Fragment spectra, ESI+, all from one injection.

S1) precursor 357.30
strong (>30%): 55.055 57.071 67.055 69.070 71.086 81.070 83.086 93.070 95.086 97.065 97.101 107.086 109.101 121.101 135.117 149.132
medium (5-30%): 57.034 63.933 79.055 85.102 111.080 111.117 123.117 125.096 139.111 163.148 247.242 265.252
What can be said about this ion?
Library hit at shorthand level: MG 18:1 | C21H40O4 | [M+H]+. Elutes at 6.7 min.
Peak assignments: 55.055: C4H7+ | 57.034: C3H5O+ | 57.071: C4H9+ | 67.055: C5H7+ | 69.070: C5H9+ | 71.086: C5H11+ | 79.055: C6H7+ | 81.070: C6H9+ | 83.086: C6H11+ | 85.102: C6H13+ | 93.070: C7H9+ | 95.086: C7H11+ | 97.065: C6H9O+ | 97.101: C7H13+ | 107.086: C8H11+ | 109.101: C8H13+ | 111.080: C7H11O+ | 111.117: C8H15+ | 123.117: C9H15+ | 125.096: C8H13O+ | 139.111: C9H15O+ | 149.132: C11H17+ | 163.148: C12H19+ | 247.242: C18H31+ | 265.252: C18H33O+

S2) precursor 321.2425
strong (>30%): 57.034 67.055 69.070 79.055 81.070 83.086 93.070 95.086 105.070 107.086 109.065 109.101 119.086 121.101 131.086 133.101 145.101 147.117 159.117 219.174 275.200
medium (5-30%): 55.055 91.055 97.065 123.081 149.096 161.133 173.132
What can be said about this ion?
[M+H]+ of C20H32O3. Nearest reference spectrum Grindelic acid, CC1=CCC2C(C)(C)CCCC2(C)C12CCC(C)(CC(=O)O)O2; the fit is partial, so an isomer is as likely. Elutes at 6.7 min.
Peak assignments: 55.055: C4H7+ | 67.055: C5H7+ | 69.070: C5H9+ | 79.055: C6H7+ | 81.070: C6H9+ | 83.086: C6H11+ | 91.055: C7H7+ | 93.070: C7H9+ | 95.086: C7H11+ | 97.065: C6H9O+ | 105.070: C8H9+ | 107.086: C8H11+ | 109.101: C8H13+ | 119.086: C9H11+ | 123.081: C8H11O+ | 131.086: C10H11+ | 145.101: C11H13+ | 147.117: C11H15+ | 159.117: C12H15+ | 161.133: C12H17+ | 173.132: C13H17+

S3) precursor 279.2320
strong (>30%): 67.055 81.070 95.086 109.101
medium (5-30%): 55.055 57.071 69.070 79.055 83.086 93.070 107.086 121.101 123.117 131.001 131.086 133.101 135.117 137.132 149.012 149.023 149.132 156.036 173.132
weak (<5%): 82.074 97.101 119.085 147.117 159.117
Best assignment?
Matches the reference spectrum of FA 18:2;O: C18H32O3, ion [M+H-H2O]+. Elutes at 6.7 min.
Peak assignments: 55.055: C4H7+ | 57.071: C4H9+ | 67.055: C5H7+ | 69.070: C5H9+ | 79.055: C6H7+ | 81.070: C6H9+ | 83.086: C6H11+ | 93.070: C7H9+ | 95.086: C7H11+ | 97.101: C7H13+ | 107.086: C8H11+ | 109.101: C8H13+ | 119.085: C9H11+ | 123.117: C9H15+ | 131.086: C10H11+ | 137.132: C10H17+ | 147.117: C11H15+ | 149.132: C11H17+

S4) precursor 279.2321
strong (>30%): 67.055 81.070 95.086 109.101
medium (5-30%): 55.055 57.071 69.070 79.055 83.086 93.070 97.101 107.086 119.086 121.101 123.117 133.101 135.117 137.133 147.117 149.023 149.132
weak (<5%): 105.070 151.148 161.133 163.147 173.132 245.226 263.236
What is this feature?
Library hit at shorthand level: FA 18:2;O | C18H32O3 | [M+H-H2O]+. Elutes at 6.7 min.
Peak assignments: 55.055: C4H7+ | 57.071: C4H9+ | 67.055: C5H7+ | 69.070: C5H9+ | 79.055: C6H7+ | 81.070: C6H9+ | 83.086: C6H11+ | 93.070: C7H9+ | 95.086: C7H11+ | 97.101: C7H13+ | 105.070: C8H9+ | 107.086: C8H11+ | 109.101: C8H13+ | 119.086: C9H11+ | 123.117: C9H15+ | 137.133: C10H17+ | 147.117: C11H15+ | 149.132: C11H17+ | 151.148: C11H19+ | 163.147: C12H19+

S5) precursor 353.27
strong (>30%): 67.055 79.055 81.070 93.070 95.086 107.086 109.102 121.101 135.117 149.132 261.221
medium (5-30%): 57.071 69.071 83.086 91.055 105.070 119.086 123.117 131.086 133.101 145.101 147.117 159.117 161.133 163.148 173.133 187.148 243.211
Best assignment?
C21H36O4, seen as [M+H]+: MG 18:3. Elutes at 6.8 min.
Peak assignments: 57.071: C4H9+ | 67.055: C5H7+ | 69.071: C5H9+ | 79.055: C6H7+ | 81.070: C6H9+ | 83.086: C6H11+ | 91.055: C7H7+ | 93.070: C7H9+ | 95.086: C7H11+ | 105.070: C8H9+ | 107.086: C8H11+ | 109.102: C8H13+ | 119.086: C9H11+ | 123.117: C9H15+ | 131.086: C10H11+ | 145.101: C11H13+ | 147.117: C11H15+ | 149.132: C11H17+ | 159.117: C12H15+ | 161.133: C12H17+ | 163.148: C12H19+ | 173.133: C13H17+ | 187.148: C14H19+ | 243.211: C18H27+ | 261.221: C18H29O+

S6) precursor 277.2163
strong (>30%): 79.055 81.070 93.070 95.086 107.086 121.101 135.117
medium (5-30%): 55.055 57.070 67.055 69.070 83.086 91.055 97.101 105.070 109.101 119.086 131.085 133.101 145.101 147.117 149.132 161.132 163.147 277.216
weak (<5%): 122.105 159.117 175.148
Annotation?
C18H30O3, seen as [M+H-H2O]+: FA 18:3;O. Elutes at 6.8 min.
Peak assignments: 55.055: C4H7+ | 57.070: C4H9+ | 67.055: C5H7+ | 69.070: C5H9+ | 79.055: C6H7+ | 81.070: C6H9+ | 83.086: C6H11+ | 91.055: C7H7+ | 93.070: C7H9+ | 95.086: C7H11+ | 97.101: C7H13+ | 105.070: C8H9+ | 107.086: C8H11+ | 109.101: C8H13+ | 119.086: C9H11+ | 131.085: C10H11+ | 145.101: C11H13+ | 147.117: C11H15+ | 149.132: C11H17+ | 159.117: C12H15+ | 161.132: C12H17+ | 277.216: C18H29O2+ (precursor)

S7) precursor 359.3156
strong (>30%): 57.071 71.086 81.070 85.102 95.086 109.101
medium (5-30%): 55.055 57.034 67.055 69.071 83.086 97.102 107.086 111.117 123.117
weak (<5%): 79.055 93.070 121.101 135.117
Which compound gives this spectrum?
Lipid MG 18:0 (C21H42O4, [M+H]+), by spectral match. Elutes at 6.8 min.
Peak assignments: 55.055: C4H7+ | 57.034: C3H5O+ | 57.071: C4H9+ | 67.055: C5H7+ | 69.071: C5H9+ | 71.086: C5H11+ | 79.055: C6H7+ | 81.070: C6H9+ | 83.086: C6H11+ | 85.102: C6H13+ | 93.070: C7H9+ | 95.086: C7H11+ | 97.102: C7H13+ | 107.086: C8H11+ | 109.101: C8H13+ | 111.117: C8H15+ | 123.117: C9H15+

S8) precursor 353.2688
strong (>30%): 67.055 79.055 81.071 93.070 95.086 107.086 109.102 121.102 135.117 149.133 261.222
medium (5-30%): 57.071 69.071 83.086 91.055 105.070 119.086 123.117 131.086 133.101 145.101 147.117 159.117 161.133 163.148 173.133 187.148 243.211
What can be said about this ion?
C21H36O4, seen as [M+H]+: MG 18:3. The chain is known only by its carbons and double bonds. Elutes at 6.8 min.
Peak assignments: 57.071: C4H9+ | 67.055: C5H7+ | 69.071: C5H9+ | 79.055: C6H7+ | 81.071: C6H9+ | 83.086: C6H11+ | 91.055: C7H7+ | 93.070: C7H9+ | 95.086: C7H11+ | 105.070: C8H9+ | 107.086: C8H11+ | 109.102: C8H13+ | 119.086: C9H11+ | 123.117: C9H15+ | 131.086: C10H11+ | 145.101: C11H13+ | 147.117: C11H15+ | 149.133: C11H17+ | 159.117: C12H15+ | 161.133: C12H17+ | 163.148: C12H19+ | 173.133: C13H17+ | 187.148: C14H19+ | 243.211: C18H27+ | 261.222: C18H29O+

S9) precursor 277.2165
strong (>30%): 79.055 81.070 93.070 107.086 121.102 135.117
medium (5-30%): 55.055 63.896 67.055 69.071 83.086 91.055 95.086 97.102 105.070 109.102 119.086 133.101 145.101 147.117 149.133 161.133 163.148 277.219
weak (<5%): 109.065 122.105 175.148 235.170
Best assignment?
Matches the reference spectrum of FA 18:3;O: C18H30O3, ion [M+H-H2O]+. The places of the oxygens and of any double bond are not determined. Elutes at 6.8 min.
Peak assignments: 55.055: C4H7+ | 67.055: C5H7+ | 69.071: C5H9+ | 79.055: C6H7+ | 81.070: C6H9+ | 83.086: C6H11+ | 91.055: C7H7+ | 93.070: C7H9+ | 95.086: C7H11+ | 97.102: C7H13+ | 105.070: C8H9+ | 107.086: C8H11+ | 109.065: C7H9O+ | 109.102: C8H13+ | 119.086: C9H11+ | 145.101: C11H13+ | 147.117: C11H15+ | 149.133: C11H17+ | 161.133: C12H17+ | 163.148: C12H19+ | 175.148: C13H19+ | 235.170: C15H23O2+ | 277.219: C18H29O2+ (precursor)

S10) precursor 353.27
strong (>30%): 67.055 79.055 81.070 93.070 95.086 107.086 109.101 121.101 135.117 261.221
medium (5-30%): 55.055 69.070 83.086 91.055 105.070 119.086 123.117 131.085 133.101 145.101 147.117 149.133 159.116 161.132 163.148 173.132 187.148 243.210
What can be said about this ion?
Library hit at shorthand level: MG 18:3 | C21H36O4 | [M+H]+. Elutes at 6.9 min.
Peak assignments: 55.055: C4H7+ | 67.055: C5H7+ | 69.070: C5H9+ | 79.055: C6H7+ | 81.070: C6H9+ | 83.086: C6H11+ | 91.055: C7H7+ | 93.070: C7H9+ | 95.086: C7H11+ | 105.070: C8H9+ | 107.086: C8H11+ | 109.101: C8H13+ | 119.086: C9H11+ | 123.117: C9H15+ | 131.085: C10H11+ | 145.101: C11H13+ | 147.117: C11H15+ | 149.133: C11H17+ | 159.116: C12H15+ | 161.132: C12H17+ | 163.148: C12H19+ | 173.132: C13H17+ | 187.148: C14H19+ | 243.210: C18H27+ | 261.221: C18H29O+

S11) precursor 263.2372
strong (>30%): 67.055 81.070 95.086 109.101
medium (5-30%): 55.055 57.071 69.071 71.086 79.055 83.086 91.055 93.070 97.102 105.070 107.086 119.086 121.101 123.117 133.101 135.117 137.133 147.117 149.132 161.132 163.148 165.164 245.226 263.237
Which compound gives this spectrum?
C18H32O2, seen as [M+H-H2O]+: FA 18:2. Elutes at 6.9 min.
Peak assignments: 55.055: C4H7+ | 57.071: C4H9+ | 67.055: C5H7+ | 69.071: C5H9+ | 71.086: C5H11+ | 79.055: C6H7+ | 81.070: C6H9+ | 83.086: C6H11+ | 91.055: C7H7+ | 93.070: C7H9+ | 95.086: C7H11+ | 97.102: C7H13+ | 105.070: C8H9+ | 107.086: C8H11+ | 109.101: C8H13+ | 119.086: C9H11+ | 123.117: C9H15+ | 137.133: C10H17+ | 147.117: C11H15+ | 149.132: C11H17+ | 161.132: C12H17+ | 263.237: C18H31O+ (precursor)

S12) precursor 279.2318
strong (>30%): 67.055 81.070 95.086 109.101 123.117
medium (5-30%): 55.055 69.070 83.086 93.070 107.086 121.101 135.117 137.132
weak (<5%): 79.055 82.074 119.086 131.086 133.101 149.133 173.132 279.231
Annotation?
FA 18:3, C18H30O2, [M+H]+ (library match). Elutes at 6.9 min.
Peak assignments: 55.055: C4H7+ | 67.055: C5H7+ | 69.070: C5H9+ | 79.055: C6H7+ | 81.070: C6H9+ | 83.086: C6H11+ | 93.070: C7H9+ | 95.086: C7H11+ | 107.086: C8H11+ | 109.101: C8H13+ | 119.086: C9H11+ | 123.117: C9H15+ | 131.086: C10H11+ | 137.132: C10H17+ | 149.133: C11H17+ | 279.231: C18H31O2+ (precursor)

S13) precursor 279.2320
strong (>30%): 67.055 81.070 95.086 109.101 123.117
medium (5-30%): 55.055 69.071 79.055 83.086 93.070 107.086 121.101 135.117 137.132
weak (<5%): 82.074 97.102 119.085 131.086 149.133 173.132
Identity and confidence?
Lipid FA 18:3 (C18H30O2, [M+H]+), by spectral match. Elutes at 6.9 min.
Peak assignments: 55.055: C4H7+ | 67.055: C5H7+ | 69.071: C5H9+ | 79.055: C6H7+ | 81.070: C6H9+ | 83.086: C6H11+ | 93.070: C7H9+ | 95.086: C7H11+ | 97.102: C7H13+ | 107.086: C8H11+ | 109.101: C8H13+ | 119.085: C9H11+ | 123.117: C9H15+ | 131.086: C10H11+ | 137.132: C10H17+ | 149.133: C11H17+

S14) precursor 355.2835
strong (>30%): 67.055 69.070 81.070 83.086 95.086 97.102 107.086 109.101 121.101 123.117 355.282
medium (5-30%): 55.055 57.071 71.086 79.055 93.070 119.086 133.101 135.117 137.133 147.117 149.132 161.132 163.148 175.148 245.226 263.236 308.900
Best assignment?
[M+H]+ of C21H38O4. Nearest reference: MG 18:2; the fit is partial. The chain is known only by its carbons and double bonds. Elutes at 7.0 min.
Peak assignments: 79.055: C6H7+ | 81.070: C6H9+ | 83.086: C6H11+ | 93.070: C7H9+ | 95.086: C7H11+ | 97.102: C7H13+ | 107.086: C8H11+ | 109.101: C8H13+ | 119.086: C9H11+ | 123.117: C9H15+ | 137.133: C10H17+ | 147.117: C11H15+ | 149.132: C11H17+ | 161.132: C12H17+ | 163.148: C12H19+ | 175.148: C13H19+ | 245.226: C18H29+ | 263.236: C18H31O+ | 355.282: C21H39O4+ (precursor)

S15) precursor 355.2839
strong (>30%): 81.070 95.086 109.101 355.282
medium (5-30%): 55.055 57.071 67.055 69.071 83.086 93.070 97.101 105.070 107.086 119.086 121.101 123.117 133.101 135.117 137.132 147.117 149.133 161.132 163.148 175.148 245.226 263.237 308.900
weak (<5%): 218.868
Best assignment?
Tentative: MG 18:2 (C21H38O4, [M+H]+). Elutes at 7.0 min.
Peak assignments: 81.070: C6H9+ | 83.086: C6H11+ | 93.070: C7H9+ | 95.086: C7H11+ | 97.101: C7H13+ | 105.070: C8H9+ | 107.086: C8H11+ | 109.101: C8H13+ | 119.086: C9H11+ | 123.117: C9H15+ | 137.132: C10H17+ | 147.117: C11H15+ | 149.133: C11H17+ | 161.132: C12H17+ | 163.148: C12H19+ | 175.148: C13H19+ | 245.226: C18H29+ | 263.237: C18H31O+ | 355.282: C21H39O4+ (precursor)

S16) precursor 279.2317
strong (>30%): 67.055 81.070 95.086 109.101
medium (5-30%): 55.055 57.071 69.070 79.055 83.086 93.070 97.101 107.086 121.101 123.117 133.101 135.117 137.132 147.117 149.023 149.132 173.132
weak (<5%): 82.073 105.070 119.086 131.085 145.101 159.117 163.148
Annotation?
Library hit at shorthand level: FA 18:2;O | C18H32O3 | [M+H-H2O]+. The places of the oxygens and of any double bond are not determined. Elutes at 7.1 min.
Peak assignments: 55.055: C4H7+ | 57.071: C4H9+ | 67.055: C5H7+ | 69.070: C5H9+ | 79.055: C6H7+ | 81.070: C6H9+ | 83.086: C6H11+ | 93.070: C7H9+ | 95.086: C7H11+ | 97.101: C7H13+ | 105.070: C8H9+ | 107.086: C8H11+ | 109.101: C8H13+ | 119.086: C9H11+ | 123.117: C9H15+ | 131.085: C10H11+ | 137.132: C10H17+ | 145.101: C11H13+ | 147.117: C11H15+ | 149.132: C11H17+ | 163.148: C12H19+

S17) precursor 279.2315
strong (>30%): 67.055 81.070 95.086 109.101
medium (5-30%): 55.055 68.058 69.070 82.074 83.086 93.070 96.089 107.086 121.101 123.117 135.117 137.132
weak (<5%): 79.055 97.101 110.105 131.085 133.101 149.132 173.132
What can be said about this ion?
FA 18:2;O, C18H32O3, [M+H-H2O]+ (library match). Elutes at 7.1 min.
Peak assignments: 55.055: C4H7+ | 67.055: C5H7+ | 69.070: C5H9+ | 79.055: C6H7+ | 81.070: C6H9+ | 83.086: C6H11+ | 93.070: C7H9+ | 95.086: C7H11+ | 97.101: C7H13+ | 107.086: C8H11+ | 109.101: C8H13+ | 123.117: C9H15+ | 131.085: C10H11+ | 137.132: C10H17+ | 149.132: C11H17+

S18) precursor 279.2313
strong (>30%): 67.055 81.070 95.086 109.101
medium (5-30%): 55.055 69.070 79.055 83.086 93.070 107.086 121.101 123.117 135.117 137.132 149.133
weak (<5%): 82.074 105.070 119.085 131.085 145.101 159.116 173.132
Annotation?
FA 18:3, C18H30O2, [M+H]+ (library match). Elutes at 7.1 min.
Peak assignments: 55.055: C4H7+ | 67.055: C5H7+ | 69.070: C5H9+ | 79.055: C6H7+ | 81.070: C6H9+ | 83.086: C6H11+ | 93.070: C7H9+ | 95.086: C7H11+ | 105.070: C8H9+ | 107.086: C8H11+ | 109.101: C8H13+ | 119.085: C9H11+ | 123.117: C9H15+ | 131.085: C10H11+ | 137.132: C10H17+ | 145.101: C11H13+ | 149.133: C11H17+

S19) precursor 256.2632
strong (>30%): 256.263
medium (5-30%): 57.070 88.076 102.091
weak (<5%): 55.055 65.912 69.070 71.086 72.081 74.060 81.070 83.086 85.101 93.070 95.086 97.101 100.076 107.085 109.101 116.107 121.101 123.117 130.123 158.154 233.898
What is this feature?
[M+H]+ of Palmitamide (C16H33NO); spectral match. CCCCCCCCCCCCCCCC(N)=O Chain, branch and double-bond positions are not determined. Elutes at 7.2 min.
Peak assignments: 55.055: C4H7+ | 57.070: C4H9+ | 69.070: C5H9+ | 71.086: C5H11+ | 72.081: C4H10N+ | 74.060: C3H8NO+ | 81.070: C6H9+ | 83.086: C6H11+ | 85.101: C6H13+ | 88.076: C4H10NO+ | 93.070: C7H9+ | 95.086: C7H11+ | 97.101: C7H13+ | 100.076: C5H10NO+ | 102.091: C5H12NO+ | 107.085: C8H11+ | 109.101: C8H13+ | 116.107: C6H14NO+ | 123.117: C9H15+ | 130.123: C7H16NO+ | 256.263: C16H34NO+ (precursor)

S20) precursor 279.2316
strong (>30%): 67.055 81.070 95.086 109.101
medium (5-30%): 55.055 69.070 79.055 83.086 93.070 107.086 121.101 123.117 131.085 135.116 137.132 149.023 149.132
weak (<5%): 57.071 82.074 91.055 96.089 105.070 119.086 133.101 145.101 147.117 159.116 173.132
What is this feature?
Lipid FA 18:2;O (C18H32O3, [M+H-H2O]+), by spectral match. Elutes at 7.2 min.
Peak assignments: 55.055: C4H7+ | 57.071: C4H9+ | 67.055: C5H7+ | 69.070: C5H9+ | 79.055: C6H7+ | 81.070: C6H9+ | 83.086: C6H11+ | 91.055: C7H7+ | 93.070: C7H9+ | 95.086: C7H11+ | 105.070: C8H9+ | 107.086: C8H11+ | 109.101: C8H13+ | 119.086: C9H11+ | 123.117: C9H15+ | 131.085: C10H11+ | 137.132: C10H17+ | 145.101: C11H13+ | 147.117: C11H15+ | 149.132: C11H17+

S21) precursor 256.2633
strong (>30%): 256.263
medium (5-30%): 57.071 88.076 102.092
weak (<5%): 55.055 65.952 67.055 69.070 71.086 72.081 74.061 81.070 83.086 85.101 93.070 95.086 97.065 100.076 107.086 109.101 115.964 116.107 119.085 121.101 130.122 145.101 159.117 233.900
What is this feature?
[M+H]+ of Palmitamide (C16H33NO); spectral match. CCCCCCCCCCCCCCCC(N)=O Lipid shorthand: FA 16:0 amide. The spectrum does not place double bonds or branches. Elutes at 7.2 min.
Peak assignments: 55.055: C4H7+ | 57.071: C4H9+ | 69.070: C5H9+ | 71.086: C5H11+ | 72.081: C4H10N+ | 74.061: C3H8NO+ | 81.070: C6H9+ | 83.086: C6H11+ | 85.101: C6H13+ | 88.076: C4H10NO+ | 93.070: C7H9+ | 95.086: C7H11+ | 100.076: C5H10NO+ | 102.092: C5H12NO+ | 107.086: C8H11+ | 109.101: C8H13+ | 116.107: C6H14NO+ | 130.122: C7H16NO+ | 256.263: C16H34NO+ (precursor)

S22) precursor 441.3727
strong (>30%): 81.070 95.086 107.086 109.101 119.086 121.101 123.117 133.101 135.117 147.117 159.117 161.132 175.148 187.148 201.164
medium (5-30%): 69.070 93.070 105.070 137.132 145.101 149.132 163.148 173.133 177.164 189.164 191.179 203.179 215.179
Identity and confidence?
Putatively 22-Hydoxy-2-hopen-1-one (C30H48O2, [M+H]+): CC(C)(O)C1CCC2(C)C1CCC1(C)C2CCC2C3(C)C(=O)C=CC(C)(C)C3CCC21C Ambiguous: Soyaspongenol C (CC1(C)C=CC2(C)CCC3(C)C(=CCC4C5(C)CCC(O)C(C)(CO)C5CCC43C)C2C1) fits too. Elutes at 7.3 min.
Peak assignments: 69.070: C5H9+ | 81.070: C6H9+ | 93.070: C7H9+ | 95.086: C7H11+ | 105.070: C8H9+ | 107.086: C8H11+ | 109.101: C8H13+ | 119.086: C9H11+ | 123.117: C9H15+ | 137.132: C10H17+ | 145.101: C11H13+ | 147.117: C11H15+ | 149.132: C11H17+ | 159.117: C12H15+ | 161.132: C12H17+ | 163.148: C12H19+ | 173.133: C13H17+ | 175.148: C13H19+ | 177.164: C13H21+ | 187.148: C14H19+ | 189.164: C14H21+ | 191.179: C14H23+ | 201.164: C15H21+ | 203.179: C15H23+ | 215.179: C16H23+

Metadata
Source: Euphorbiaceae
Mass spectrometer: Q-Exactive Plus
Preparation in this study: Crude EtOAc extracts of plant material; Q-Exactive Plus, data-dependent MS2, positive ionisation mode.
Setting: New Caledonia
Method: Q-Exactive Plus, ddMS2, positive mode
Extract: ethyl acetate
Material: plant crude extract
Project: New Caledonian Euphorbiaceae part1
